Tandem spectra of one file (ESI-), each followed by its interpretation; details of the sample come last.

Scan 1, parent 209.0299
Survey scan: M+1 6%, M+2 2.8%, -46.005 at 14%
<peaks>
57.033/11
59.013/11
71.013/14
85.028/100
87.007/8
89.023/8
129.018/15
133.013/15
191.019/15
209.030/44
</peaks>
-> [M-H]-, C6H10O8, O=C(O)C(O)C(O)C(O)C(O)C(=O)O, Mucic acid [level 2]. Observed at 9.8 min. Energy setting: 30.
Fragment ions: 57.033 C3H5O- | 59.013 C2H3O2- acetate or sugar cross-ring ion | 71.013 C3H3O2- | 85.028 C4H5O2- | 87.007 C3H3O3- | 89.023 C3H5O3- | 129.018 C5H5O4- (loss of CH4O4) | 133.013 C4H5O5- (loss of C2H4O3) | 191.019 C6H7O7- (loss of H2O) | 209.030 C6H9O8- precursor

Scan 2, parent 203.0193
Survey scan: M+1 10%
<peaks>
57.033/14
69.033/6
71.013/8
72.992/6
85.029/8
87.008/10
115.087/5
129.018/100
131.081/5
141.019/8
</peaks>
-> C7H7O7-; most likely C7H8O7 as [M-H]-. No structure assigned. Observed at 9.8 min. Energy setting: 30.
Fragment ions: 57.033 C3H5O- | 69.033 C4H5O- | 71.013 C3H3O2- | 72.992 C2HO3- | 85.029 C4H5O2- | 87.008 C3H3O3- | 129.018 C5H5O4- (loss of C2H2O3) | 141.019 C6H5O4- (loss of CH2O3)
Candidates for C7H8O7 [M-H]-, with the chance of each: O=C(O)CCC(=O)C(=O)C(O)C(=O)O (in silico): 0.06 | 2-[4-(carboxymethyl)-5-oxo-1,3-dioxolan-4-yl]acetic acid, O=C(O)CC1(CC(=O)O)OCOC1=O: 0.05 | O=C(CC(=O)C(=O)O)CC(O)C(=O)O (in silico): 0.05 | something else: 0.84

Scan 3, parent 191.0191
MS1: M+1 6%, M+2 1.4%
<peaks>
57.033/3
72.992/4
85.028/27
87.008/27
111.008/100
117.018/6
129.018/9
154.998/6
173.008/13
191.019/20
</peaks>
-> [M-H]-, C6H8O7, O=C(O)CC(O)(CC(=O)O)C(=O)O, Citric acid [level 2] Alternative with the same formula: Isocitric acid (O=C(O)CC(C(=O)O)C(O)C(=O)O). Co-elutes with scan 1, which gives this ion as a fragment: possibly formed in the source. Observed at 9.8 min. Energy setting: 30.
Fragment ions: 57.033 C3H5O- | 85.028 C4H5O2- | 87.008 C3H3O3- | 111.008 C5H3O3- (loss of CH4O4) | 129.018 C5H5O4- (loss of CH2O3) | 173.008 C6H5O6- (loss of H2O) | 191.019 C6H7O7- precursor

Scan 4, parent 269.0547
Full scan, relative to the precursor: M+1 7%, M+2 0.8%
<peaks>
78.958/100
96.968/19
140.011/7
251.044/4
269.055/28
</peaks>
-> C7H14N2O7P-; most likely C7H15N2O7P as [M-H]-. No structure assigned. Class: Carboxylic acids and derivatives. Observed at 9.8 min. Energy setting: 30.
Fragment ions: 78.958 O3P- | 96.968 H2O4P- | 140.011 C2H7NO4P- | 269.055 C7H14N2O7P- precursor
Candidates for C7H15N2O7P [M-H]-, with the chance of each: NC(CCC(=O)NCCOP(=O)(O)O)C(=O)O (in silico): 0.18 | something else: 0.82

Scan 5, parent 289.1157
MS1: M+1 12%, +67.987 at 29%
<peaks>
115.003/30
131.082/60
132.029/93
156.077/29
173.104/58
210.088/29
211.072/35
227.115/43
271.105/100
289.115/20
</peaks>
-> Putatively Argininosuccinic acid (C10H18N4O6, [M-H]-): N=C(NCCCC(N)C(=O)O)NC(CC(=O)O)C(=O)O Stereochemistry is not determined. Observed at 9.8 min. Energy setting: 30.
Fragment ions: 115.003 C4H3O4- | 131.082 C5H11N2O2- | 132.029 C4H6NO4- | 156.077 C6H10N3O2- | 173.104 C6H13N4O2- | 210.088 C9H12N3O3- (loss of CH5NO3) | 211.072 C9H11N2O4- (loss of CH6N2O2) | 227.115 C9H15N4O3- (loss of CH2O3) | 271.105 C10H15N4O5- (loss of H2O) | 289.115 C10H17N4O6- precursor

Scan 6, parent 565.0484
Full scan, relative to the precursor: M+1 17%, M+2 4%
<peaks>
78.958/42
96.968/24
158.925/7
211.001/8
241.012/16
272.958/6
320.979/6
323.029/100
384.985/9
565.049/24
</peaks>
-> Level 2: Uridine diphosphate glucose | C15H24N2O17P2 | [M-H]- | O=c1nc(O)ccn1C1OC(COP(=O)(O)OP(=O)(O)OC2OC(CO)C(O)C(O)C2O)C(O)C1O A positional isomer or stereoisomer could give the same spectrum. Observed at 10.0 min. Energy setting: 30.
Fragment ions: 78.958 O3P- | 96.968 H2O4P- | 565.049 C15H23N2O17P2- precursor

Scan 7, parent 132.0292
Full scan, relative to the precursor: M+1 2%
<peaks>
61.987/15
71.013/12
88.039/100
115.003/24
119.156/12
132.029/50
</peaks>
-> The ion is C4H6NO4-. Observed at 10.2 min. Energy setting: 30.
Fragment ions: 71.013 C3H3O2- (loss of CH3NO2) | 88.039 C3H6NO2- (loss of CO2) | 115.003 C4H3O4- (loss of NH3) | 132.029 C4H6NO4- precursor

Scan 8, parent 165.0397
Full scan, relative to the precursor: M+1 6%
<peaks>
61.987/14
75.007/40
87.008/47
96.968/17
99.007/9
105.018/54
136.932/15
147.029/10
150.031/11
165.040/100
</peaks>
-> The ion is best explained as C5H9O6-. Observed at 11.0 min. Energy setting: 30.
Fragment ions: 75.007 C2H3O3- (loss of C3H6O3) | 87.008 C3H3O3- (loss of C2H6O3) | 99.007 C4H3O3- (loss of CH6O3) | 105.018 C3H5O4- (loss of C2H4O2) | 147.029 C5H7O5- (loss of H2O) | 165.040 C5H9O6- precursor

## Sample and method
Sample origin: Arabidopsis thaliana
MS platform: Thermo Q Exactive HF hybrid Orbitrap
Preparation in this study: Lyophilized tissue extracted with methanol/MTBE/water; lipids on CSH C18 positive mode, polar metabolites on BEH amide HILIC in positive and negative mode, Thermo Q Exactive HF.
This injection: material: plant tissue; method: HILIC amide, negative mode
Study: Arabidopsis Nit1 knockout metabolomics
Accession: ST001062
